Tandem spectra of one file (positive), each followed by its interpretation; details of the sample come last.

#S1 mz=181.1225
HIGH [above 30% of base peak]	123.081
MID [5-30%]	117.055, 135.081, 139.924, 157.935, 181.122 [precursor]
LOW [below 5%]	93.070, 107.086 [C8H11+], 121.101, 149.096 [C10H13O+], 163.075, 163.112
Call: The ion is C11H17O2+. Estimated probability 1.00. Retention 39 s.

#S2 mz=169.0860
HIGH [above 30% of base peak]	81.071 [C6H9+], 95.050 [C6H7O+], 95.086 [C7H11+], 105.070 [C8H9+], 109.065 [C7H9O+], 111.044 [C6H7O2+], 123.081, 127.076 [C7H11O2+], 141.091 [C8H13O2+], 151.075 [C9H11O2+], 169.086 [precursor]
MID [5-30%]	79.055 [C6H7+], 81.034 [C5H5O+], 83.050 [C5H7O+], 85.029 [C4H5O2+], 85.065 [C5H9O+], 93.071 [C7H9+], 97.065 [C6H9O+], 99.045 [C5H7O2+], 99.056, 99.081 [C6H11O+], 107.086 [C8H11+], 109.029 [C6H5O2+], 109.102, 111.081 [C7H11O+], 113.060 [C6H9O2+], 123.044 [C7H7O2+], 123.117, 125.019, 127.039 [C6H7O3+], 133.065 [C9H9O+], 137.019, 137.079, 151.038, 151.112, 155.030
Call: The ion is C9H13O3+. Estimated probability 1.00. Retention 48 s.

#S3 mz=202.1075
HIGH [above 30% of base peak]	97.008, 121.065 [C8H9O+], 125.060 [C7H9O2+], 130.008, 139.075 [C8H11O2+], 148.019, 149.060 [C9H9O2+], 161.003, 167.070 [C9H11O3+], 185.081 [C9H13O4+]
MID [5-30%]	78.998, 79.055 [C6H7+], 83.050 [C5H7O+], 85.029 [C4H5O2+], 88.076, 93.071 [C7H9+], 95.050 [C6H7O+], 95.087 [C7H11+], 97.065 [C6H9O+], 102.092, 107.050 [C7H7O+], 107.086 [C8H11+], 111.045 [C6H7O2+], 120.024, 121.102, 123.081, 133.008, 138.064, 143.071 [C7H11O3+], 149.097, 151.019, 156.075, 167.107, 179.013, 184.098 [C9H14NO3+], 202.108 [precursor]
Call: C9H16NO4+; most likely C9H12O4 as [M+NH4]+. No structure assigned. Estimated probability 0.95. Retention 51 s.

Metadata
Source given for the study: Lingulodinium
Acquired on: Q Exactive
Material: sea spray aerosol (PPL extracted)
Setting: coastal pier, red tide bloom
Method: positive mode
Project: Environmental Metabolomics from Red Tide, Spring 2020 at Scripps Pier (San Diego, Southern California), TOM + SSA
Tags: DOM, TOM, Environmental Metabolomics, Sea Spray Aerosols, Red Tide, Dinoflagelate
